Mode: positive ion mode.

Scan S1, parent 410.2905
79.0545 ... 312 C6H7+
81.0701 ... 324 C6H9+
91.0543 ... 629 C7H7+
93.0700 ... 438 C7H9+
95.0856 ... 300 C7H11+
105.0700 ... 465 C8H9+
117.0699 ... 482 C9H9+
119.0857 ... 981 C9H11+
129.0700 ... 388 C10H9+
131.0856 ... 402 C10H11+
133.1013 ... 308 C10H13+
135.0806 ... 295 C9H11O+
145.1013 ... 367 C11H13+
147.0806 ... 1000 C10H11O+
147.1169 ... 312 C11H15+
169.1013 ... 397 C13H13+
187.1118 ... 297 C13H15O+
189.1274 ... 290 C13H17O+
Interpretation: Composition C23H40NO5+; not identified further. Elutes at 9.7 min.

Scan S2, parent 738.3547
83.0494 ... 545 C5H7O+
87.0442 ... 245 C4H7O2+
99.0441 ... 51 C5H7O2+
101.0598 ... 104 C5H9O2+
104.1069 ... 40
105.0547 ... 45 C4H9O3+
155.0704 ... 1000 C8H11O3+
169.0861 ... 202 C9H13O3+
173.0810 ... 161 C8H13O4+
184.0736 ... 64
187.0962 ... 31
191.0913 ... 52 C8H15O5+
241.1069 ... 89 C12H17O5+
255.1231 ... 40 C13H19O5+
259.1176 ... 168 C12H19O6+
273.1338 ... 60 C13H21O6+
345.1544 ... 82 C16H25O8+
359.1708 ... 49 C17H27O8+
Interpretation: C33H56NO17+; most likely C33H52O17 as [M+NH4]+. No structure assigned. Elutes at 9.7 min.

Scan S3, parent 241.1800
79.0545 ... 36
81.0701 ... 87 C6H9+ (loss of C8H16O3)
83.0857 ... 110 C6H11+ (loss of C8H14O3)
95.0492 ... 155 C6H7O+ (loss of C8H18O2)
95.0855 ... 47 C7H11+ (loss of C7H14O3)
97.1013 ... 623 C7H13+ (loss of C7H12O3)
99.0805 ... 1000 C6H11O+ (loss of C8H14O2)
101.0235 ... 48 C4H5O3+ (loss of C10H20)
107.0856 ... 175 C8H11+ (loss of C6H14O3)
121.1013 ... 48 C9H13+ (loss of C5H12O3)
125.0962 ... 592 C8H13O+ (loss of C6H12O2)
143.1068 ... 44 C8H15O2+ (loss of C6H10O)
149.0962 ... 37
177.1640 ... 54 C13H21+ (loss of CH2O2 + H2O)
195.1745 ... 178 C13H23O+ (loss of CH2O2)
209.0600 ... 43
223.1691 ... 77 C14H23O2+ (loss of H2O)
241.1800 ... 342 precursor
Interpretation: Composition C14H25O3+; not identified further. Elutes at 9.6 min.

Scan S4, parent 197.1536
81.0701 ... 62 C6H9+ (loss of C6H12O2)
83.0493 ... 27 C5H7O+ (loss of C7H14O)
83.0857 ... 50 C6H11+ (loss of C6H10O2)
91.0543 ... 25 C7H7+ (loss of C5H14O2)
95.0856 ... 139 C7H11+ (loss of C5H10O2)
97.1013 ... 51 C7H13+ (loss of C5H8O2)
105.0336 ... 37
109.0649 ... 61 C7H9O+ (loss of C5H12O)
109.1013 ... 59 C8H13+ (loss of C4H8O2)
119.0856 ... 16 C9H11+ (loss of C3H10O2)
123.0805 ... 145 C8H11O+ (loss of C4H10O)
127.0755 ... 112 C7H11O2+ (loss of C5H10)
137.0599 ... 24
137.1325 ... 16 C10H17+ (loss of C2H4O2)
141.0911 ... 57 C8H13O2+ (loss of C4H8)
151.1483 ... 60 C11H19+ (loss of CH2O2)
179.1067 ... 28
197.1537 ... 1000 precursor
Interpretation: Composition C12H21O2+; not identified further. Elutes at 9.7 min.

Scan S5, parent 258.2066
81.0701 ... 47 C6H9+ (loss of C8H19NO3)
83.0857 ... 67 C6H11+ (loss of C8H17NO3)
85.1014 ... 79 C6H13+ (loss of C8H15NO3)
95.0492 ... 52 C6H7O+ (loss of C8H21NO2)
97.1013 ... 476 C7H13+ (loss of C7H15NO3)
99.0805 ... 590 C6H11O+ (loss of C8H17NO2)
107.0856 ... 98 C8H11+ (loss of C6H17NO3)
125.0962 ... 688 C8H13O+ (loss of C6H15NO2)
143.1069 ... 50 C8H15O2+ (loss of C6H13NO)
179.1430 ... 94 C12H19O+ (loss of C2H9NO2)
195.1745 ... 90 C13H23O+ (loss of CH5NO2)
223.1696 ... 107 C14H23O2+ (loss of H2O + NH3)
241.1006 ... 54
241.1801 ... 1000 C14H25O3+ (loss of NH3)
Interpretation: Composition C14H28NO3+; not identified further. Elutes at 9.6 min.

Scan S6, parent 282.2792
79.0545 ... 78 C6H7+
81.0701 ... 202 C6H9+
83.0857 ... 169 C6H11+ (loss of C12H25NO)
93.0699 ... 125 C7H9+ (loss of C11H27NO)
95.0857 ... 249 C7H11+ (loss of C11H25NO)
97.1013 ... 133 C7H13+ (loss of C11H23NO)
107.0857 ... 114 C8H11+ (loss of C10H25NO)
109.1014 ... 134 C8H13+ (loss of C10H23NO)
121.1012 ... 136 C9H13+ (loss of C9H23NO)
133.1012 ... 86 C10H13+ (loss of C8H23NO)
135.1169 ... 114 C10H15+ (loss of C8H21NO)
173.0963 ... 137
201.0911 ... 209
247.1696 ... 128
252.2686 ... 117 C17H34N+ (loss of CH2O)
264.2691 ... 109 C18H34N+ (loss of H2O)
265.1799 ... 108
282.2793 ... 1000 precursor
Interpretation: Composition C18H36NO+; not identified further. Elutes at 9.7 min.

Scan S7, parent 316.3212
85.1013 ... 19 C6H13+
88.0758 ... 126
106.0863 ... 231
298.3104 ... 12 C19H40NO+ (loss of H2O)
316.3213 ... 1000 precursor
Interpretation: Composition C19H42NO2+; not identified further. Elutes at 9.7 min.

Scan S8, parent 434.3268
81.0701 ... 36
93.0700 ... 84 C7H9+
95.0856 ... 43 C7H11+
105.0701 ... 32
107.0858 ... 40
112.1122 ... 1000 C7H14N+
119.0856 ... 39
133.1013 ... 31
159.1171 ... 31
163.1117 ... 40
164.1434 ... 33
177.1275 ... 51 C12H17O+
398.3059 ... 96 C26H40NO2+ (loss of 2 H2O)
416.3165 ... 470 C26H42NO3+ (loss of H2O)
434.3277 ... 878 precursor
Interpretation: Composition C26H44NO4+; not identified further. Class: Steroids and steroid derivatives. Elutes at 9.7 min.

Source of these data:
Source given for the study: environmental samples
Instrument: Q Exactive
Study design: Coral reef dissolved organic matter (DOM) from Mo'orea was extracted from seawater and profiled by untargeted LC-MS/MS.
Setting: coral reef, Mo'orea
Material: seawater DOM (PPL extract)
Method: Q Exactive LC-MS/MS, PPL extract
Dataset: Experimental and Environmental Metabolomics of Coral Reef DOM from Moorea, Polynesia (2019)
